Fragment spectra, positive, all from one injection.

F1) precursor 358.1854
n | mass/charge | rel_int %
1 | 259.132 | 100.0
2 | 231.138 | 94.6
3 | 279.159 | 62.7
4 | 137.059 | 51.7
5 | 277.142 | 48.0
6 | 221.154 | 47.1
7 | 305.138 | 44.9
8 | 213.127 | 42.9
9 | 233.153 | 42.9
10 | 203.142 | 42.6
C17H28NO7+; most likely C17H24O7 as [M+NH4]+. No structure assigned. Estimated probability 0.98. RT 3.5 min.
Assigned peaks: 137.059 = C8H9O2+ | 203.142 = C14H19O+ | 213.127 = C15H17O+ | 221.154 = C14H21O2+ | 231.138 = C15H19O2+ | 233.153 = C15H21O2+ | 259.132 = C16H19O3+ (loss of CH9NO4) | 279.159 = C16H23O4+ (loss of CH5NO3) | 305.138 = C17H21O5+ (loss of 2 H2O + NH3)

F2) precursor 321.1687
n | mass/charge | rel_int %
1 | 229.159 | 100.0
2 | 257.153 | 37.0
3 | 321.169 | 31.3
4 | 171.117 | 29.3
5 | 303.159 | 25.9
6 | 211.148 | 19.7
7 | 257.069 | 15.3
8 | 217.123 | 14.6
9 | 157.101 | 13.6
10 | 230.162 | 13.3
C18H25O5+; most likely C18H24O5 as [M+H]+. No structure assigned. Estimated probability 0.95. RT 3.6 min.
Assigned peaks: 157.101 = C12H13+ | 171.117 = C13H15+ | 211.148 = C16H19+ | 217.123 = C14H17O2+ | 229.159 = C16H21O+ (loss of C2H4O4) | 257.153 = C17H21O2+ (loss of CH2O2 + H2O) | 303.159 = C18H23O4+ (loss of H2O) | 321.169 = precursor

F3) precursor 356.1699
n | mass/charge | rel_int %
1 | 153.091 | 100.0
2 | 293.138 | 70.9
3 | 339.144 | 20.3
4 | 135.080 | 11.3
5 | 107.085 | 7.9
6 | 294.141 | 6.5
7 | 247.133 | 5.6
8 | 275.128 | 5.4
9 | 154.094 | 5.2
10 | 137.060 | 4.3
C17H26NO7+; most likely C17H22O7 as [M+NH4]+. No structure assigned. Estimated probability 0.98. RT 3.6 min.
Assigned peaks: 107.085 = C8H11+ | 135.080 = C9H11O+ | 137.060 = C8H9O2+ | 153.091 = C9H13O2+ | 247.133 = C15H19O3+ | 275.128 = C16H19O4+ (loss of CH7NO3) | 293.138 = C16H21O5+ (loss of CH5NO2) | 339.144 = C17H23O7+ (loss of NH3)

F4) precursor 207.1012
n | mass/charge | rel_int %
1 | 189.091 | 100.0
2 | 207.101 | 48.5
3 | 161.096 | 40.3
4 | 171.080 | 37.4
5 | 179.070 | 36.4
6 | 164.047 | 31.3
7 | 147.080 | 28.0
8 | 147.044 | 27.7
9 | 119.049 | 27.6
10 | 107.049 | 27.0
The ion is C12H15O3+. Estimated probability 0.99. RT 3.7 min.
Candidates for C12H14O3 [M+H]+, with the chance of each: CCCCC1OC(=O)c2cccc(O)c21 0.05 | 9-butylidene-8,10-dioxatricyclo[4.3.1.01,6]dec-4-en-7-one, CCCC=C1OC(=O)C23C=CCCC12O3 0.04 | 1-oxaspiro[5.7]trideca-3,9-diene-2,5-dione, O=C1C=CC(=O)C2(CCC=CCCC2)O1 0.03 | something else 0.88
Assigned peaks: 107.049 = C7H7O+ | 119.049 = C8H7O+ (loss of C4H8O2) | 147.044 = C9H7O2+ (loss of C3H8O) | 147.080 = C10H11O+ (loss of C2H4O2) | 161.096 = C11H13O+ (loss of CH2O2) | 164.047 = C9H8O3+• | 171.080 = C12H11O+ (loss of 2 H2O) | 179.070 = C10H11O3+ (loss of C2H4) | 189.091 = C12H13O2+ (loss of H2O) | 207.101 = precursor

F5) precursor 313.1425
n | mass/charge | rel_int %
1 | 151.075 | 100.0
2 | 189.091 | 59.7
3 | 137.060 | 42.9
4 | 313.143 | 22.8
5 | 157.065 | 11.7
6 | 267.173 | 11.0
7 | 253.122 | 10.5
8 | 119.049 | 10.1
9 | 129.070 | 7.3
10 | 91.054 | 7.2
The ion is C19H21O4+. Estimated probability 1.00. RT 3.6 min.
Assigned peaks: 91.054 = C7H7+ | 119.049 = C8H7O+ | 129.070 = C10H9+ | 137.060 = C8H9O2+ | 151.075 = C9H11O2+ | 157.065 = C11H9O+ | 189.091 = C12H13O2+ | 253.122 = C17H17O2+ (loss of C2H4O2) | 313.143 = precursor

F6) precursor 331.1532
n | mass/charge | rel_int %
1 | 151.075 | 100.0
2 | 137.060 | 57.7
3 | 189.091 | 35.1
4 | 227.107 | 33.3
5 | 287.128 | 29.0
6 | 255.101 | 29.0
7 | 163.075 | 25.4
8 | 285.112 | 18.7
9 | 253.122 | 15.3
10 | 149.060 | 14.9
The ion is C19H23O5+. Estimated probability 1.00. RT 3.6 min.
Assigned peaks: 137.060 = C8H9O2+ | 149.060 = C9H9O2+ | 151.075 = C9H11O2+ | 163.075 = C10H11O2+ | 189.091 = C12H13O2+ | 227.107 = C15H15O2+ | 253.122 = C17H17O2+ (loss of C2H6O3) | 255.101 = C16H15O3+ (loss of C3H8O2) | 285.112 = C17H17O4+ (loss of C2H6O) | 287.128 = C17H19O4+ (loss of C2H4O)

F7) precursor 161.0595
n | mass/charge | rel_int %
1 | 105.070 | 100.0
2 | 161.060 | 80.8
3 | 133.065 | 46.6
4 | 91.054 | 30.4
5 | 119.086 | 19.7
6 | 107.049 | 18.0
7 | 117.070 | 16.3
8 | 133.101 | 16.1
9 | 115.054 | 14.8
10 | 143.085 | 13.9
The ion is C10H9O2+. Estimated probability 1.00. RT 3.6 min.
Assigned peaks: 91.054 = C7H7+ (loss of C3H2O2) | 105.070 = C8H9+ (loss of C2O2) | 107.049 = C7H7O+ (loss of C3H2O) | 115.054 = C9H7+ (loss of CH2O2) | 117.070 = C9H9+ (loss of CO2) | 133.065 = C9H9O+ (loss of CO) | 161.060 = precursor

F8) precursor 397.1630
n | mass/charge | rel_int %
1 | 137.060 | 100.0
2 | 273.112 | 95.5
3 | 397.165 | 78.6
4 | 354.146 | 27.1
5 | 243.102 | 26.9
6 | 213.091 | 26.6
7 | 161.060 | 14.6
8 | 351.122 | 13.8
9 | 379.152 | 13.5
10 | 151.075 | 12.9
The ion is C23H25O6+. Estimated probability 0.98. RT 3.5 min.
Assigned peaks: 137.060 = C8H9O2+ | 151.075 = C9H11O2+ | 161.060 = C10H9O2+ | 213.091 = C14H13O2+ | 243.102 = C15H15O3+ | 273.112 = C16H17O4+ | 351.122 = C21H19O5+ (loss of C2H6O) | 354.146 = C21H22O5+• | 397.165 = precursor

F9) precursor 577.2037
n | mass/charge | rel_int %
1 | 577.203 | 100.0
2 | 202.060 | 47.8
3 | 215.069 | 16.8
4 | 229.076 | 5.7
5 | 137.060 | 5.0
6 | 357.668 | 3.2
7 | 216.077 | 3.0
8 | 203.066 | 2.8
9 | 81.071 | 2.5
C30H34NaO10+; most likely C30H34O10 as [M+Na]+. No structure assigned. Estimated probability 0.99. RT 3.5 min.
Candidates for C30H34O10 [M+Na]+, with the chance of each: COC1=CC2(C=CC1=O)C(CO)C(c1ccc(O)c(OC)c1)OC2C(CO)Oc1ccc(C=CCO)cc1OC 0.12 | something else 0.88
Assigned peaks: 81.071 = C6H9+ | 137.060 = C8H9O2+ | 202.060 = C10H11NaO3+• | 215.069 = C11H12NaO3+ | 577.203 = precursor

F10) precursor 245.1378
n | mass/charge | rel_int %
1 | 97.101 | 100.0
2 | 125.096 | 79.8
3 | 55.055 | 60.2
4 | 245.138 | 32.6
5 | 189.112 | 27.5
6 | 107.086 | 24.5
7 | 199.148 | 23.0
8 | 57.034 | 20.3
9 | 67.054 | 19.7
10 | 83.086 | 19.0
The ion is C12H21O5+. Estimated probability 1.00. RT 3.6 min.
Assigned peaks: 55.055 = C4H7+ | 57.034 = C3H5O+ | 67.054 = C5H7+ | 83.086 = C6H11+ | 97.101 = C7H13+ | 107.086 = C8H11+ | 125.096 = C8H13O+ | 189.112 = C9H17O4+ (loss of C3H4O) | 245.138 = precursor

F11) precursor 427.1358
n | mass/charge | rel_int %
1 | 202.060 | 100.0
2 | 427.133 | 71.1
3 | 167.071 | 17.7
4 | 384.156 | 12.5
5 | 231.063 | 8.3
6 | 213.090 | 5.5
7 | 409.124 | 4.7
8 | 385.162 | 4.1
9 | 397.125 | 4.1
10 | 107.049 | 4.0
No confident match or formula. RT 3.5 min.

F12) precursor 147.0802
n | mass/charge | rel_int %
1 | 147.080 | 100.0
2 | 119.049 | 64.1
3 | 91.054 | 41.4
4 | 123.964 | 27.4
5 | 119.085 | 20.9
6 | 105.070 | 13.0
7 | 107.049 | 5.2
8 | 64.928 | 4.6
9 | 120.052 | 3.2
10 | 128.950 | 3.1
The ion is C10H11O+. Likely class: Benzene and substituted derivatives. Estimated probability 1.00. RT 3.5 min.
Assigned peaks: 91.054 = C7H7+ (loss of C3H4O) | 105.070 = C8H9+ (loss of C2H2O) | 107.049 = C7H7O+ (loss of C3H4) | 119.049 = C8H7O+ (loss of C2H4) | 119.085 = C9H11+ (loss of CO) | 147.080 = precursor

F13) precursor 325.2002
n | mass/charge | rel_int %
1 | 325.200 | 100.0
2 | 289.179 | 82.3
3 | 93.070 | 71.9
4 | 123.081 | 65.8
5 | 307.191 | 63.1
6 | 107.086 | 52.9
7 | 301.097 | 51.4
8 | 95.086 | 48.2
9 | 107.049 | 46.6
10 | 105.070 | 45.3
The ion is C18H29O5+. Estimated probability 1.00. RT 3.5 min.
Assigned peaks: 93.070 = C7H9+ | 95.086 = C7H11+ | 105.070 = C8H9+ | 107.049 = C7H7O+ | 107.086 = C8H11+ | 123.081 = C8H11O+ | 289.179 = C18H25O3+ (loss of 2 H2O) | 307.191 = C18H27O4+ (loss of H2O) | 325.200 = precursor

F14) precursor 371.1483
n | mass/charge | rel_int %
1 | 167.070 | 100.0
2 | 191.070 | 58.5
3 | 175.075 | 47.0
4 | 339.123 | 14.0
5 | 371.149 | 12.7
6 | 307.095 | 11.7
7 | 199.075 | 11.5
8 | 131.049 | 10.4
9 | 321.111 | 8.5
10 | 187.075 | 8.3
Tentative composition C21H23O6+. Estimated probability 0.81. RT 3.6 min.
Assigned peaks: 131.049 = C9H7O+ | 167.070 = C9H11O3+ | 175.075 = C11H11O2+ | 187.075 = C12H11O2+ | 191.070 = C11H11O3+ | 199.075 = C13H11O2+ | 307.095 = C19H15O4+ (loss of C2H8O2) | 339.123 = C20H19O5+ (loss of CH4O) | 371.149 = precursor

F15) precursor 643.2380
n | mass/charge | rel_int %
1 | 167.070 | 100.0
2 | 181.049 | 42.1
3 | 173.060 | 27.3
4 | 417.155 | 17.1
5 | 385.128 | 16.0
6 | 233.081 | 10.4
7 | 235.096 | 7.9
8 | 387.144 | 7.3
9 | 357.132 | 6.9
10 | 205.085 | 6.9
The ion is C33H39O13+. Estimated probability 1.00. RT 3.6 min.
Assigned peaks: 167.070 = C9H11O3+ | 173.060 = C11H9O2+ | 181.049 = C9H9O4+ | 205.085 = C12H13O3+ | 233.081 = C13H13O4+ | 235.096 = C13H15O4+ | 357.132 = C20H21O6+ | 385.128 = C21H21O7+ | 387.144 = C21H23O7+ | 417.155 = C22H25O8+

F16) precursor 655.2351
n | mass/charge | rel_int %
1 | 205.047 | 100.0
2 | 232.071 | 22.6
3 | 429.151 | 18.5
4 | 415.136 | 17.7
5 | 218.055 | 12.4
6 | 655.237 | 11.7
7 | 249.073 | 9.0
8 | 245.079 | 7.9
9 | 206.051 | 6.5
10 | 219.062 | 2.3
C32H40NaO13+; most likely C32H40O13 as [M+Na]+. No structure assigned. Estimated probability 0.98. RT 3.6 min.
Candidates for C32H40O13 [M+Na]+, with the chance of each: COc1cc(C(O)C(CO)Oc2c(OC)cc(C(O)C(CO)Oc3c(OC)cc(C=CCO)cc3OC)cc2OC)ccc1O (in silico) 0.08 | COc1cc(C(O)C(CO)Oc2c(OC)cc(C=CCO)cc2OC)ccc1OC(CO)C(O)c1cc(OC)c(O)c(OC)c1 (in silico) 0.03 | something else 0.89
Assigned peaks: 205.047 = C9H10NaO4+ | 218.055 = C10H11NaO4+• | 232.071 = C11H13NaO4+• | 249.073 = C11H14NaO5+ | 415.136 = C20H24NaO8+ | 429.151 = C21H26NaO8+ | 655.237 = precursor

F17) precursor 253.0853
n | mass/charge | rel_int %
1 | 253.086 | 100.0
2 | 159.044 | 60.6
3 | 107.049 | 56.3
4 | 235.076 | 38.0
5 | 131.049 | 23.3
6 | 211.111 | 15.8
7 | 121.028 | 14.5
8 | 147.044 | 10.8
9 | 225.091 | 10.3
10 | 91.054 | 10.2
The ion is C16H13O3+. Estimated probability 1.00. RT 3.6 min.
Assigned peaks: 91.054 = C7H7+ | 107.049 = C7H7O+ | 121.028 = C7H5O2+ | 131.049 = C9H7O+ | 147.044 = C9H7O2+ | 159.044 = C10H7O2+ (loss of C6H6O) | 225.091 = C15H13O2+ (loss of CO) | 235.076 = C16H11O2+ (loss of H2O) | 253.086 = precursor

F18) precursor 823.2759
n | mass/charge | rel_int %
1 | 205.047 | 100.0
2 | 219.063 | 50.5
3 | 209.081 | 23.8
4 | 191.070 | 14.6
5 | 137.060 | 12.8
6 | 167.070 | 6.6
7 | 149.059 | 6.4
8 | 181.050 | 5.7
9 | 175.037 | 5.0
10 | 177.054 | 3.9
No confident match or formula. RT 3.6 min.

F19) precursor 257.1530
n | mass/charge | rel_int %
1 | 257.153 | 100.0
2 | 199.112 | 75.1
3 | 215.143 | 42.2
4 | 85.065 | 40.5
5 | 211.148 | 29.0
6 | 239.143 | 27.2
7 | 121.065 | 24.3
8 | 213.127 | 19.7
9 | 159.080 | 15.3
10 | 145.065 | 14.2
The ion is C17H21O2+. Estimated probability 1.00. RT 3.6 min.
Assigned peaks: 85.065 = C5H9O+ | 121.065 = C8H9O+ | 145.065 = C10H9O+ | 159.080 = C11H11O+ (loss of C6H10O) | 199.112 = C14H15O+ (loss of C3H6O) | 211.148 = C16H19+ (loss of CH2O2) | 213.127 = C15H17O+ (loss of C2H4O) | 215.143 = C15H19O+ (loss of C2H2O) | 239.143 = C17H19O+ (loss of H2O) | 257.153 = precursor

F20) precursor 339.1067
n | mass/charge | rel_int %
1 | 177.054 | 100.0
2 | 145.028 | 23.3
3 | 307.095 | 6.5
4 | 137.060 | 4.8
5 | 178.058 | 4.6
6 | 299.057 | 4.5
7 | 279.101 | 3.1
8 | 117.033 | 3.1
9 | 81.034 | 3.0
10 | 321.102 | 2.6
The ion is C16H19O8+. Estimated probability 1.00. RT 3.5 min.
Assigned peaks: 137.060 = C8H9O2+ | 145.028 = C9H5O2+ | 177.054 = C10H9O3+

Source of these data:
MS platform: Q Exactive
Preparation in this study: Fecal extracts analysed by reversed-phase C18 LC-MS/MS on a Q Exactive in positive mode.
Run details: run type: medium control
Data set: ONR Primary - Rat - fecal
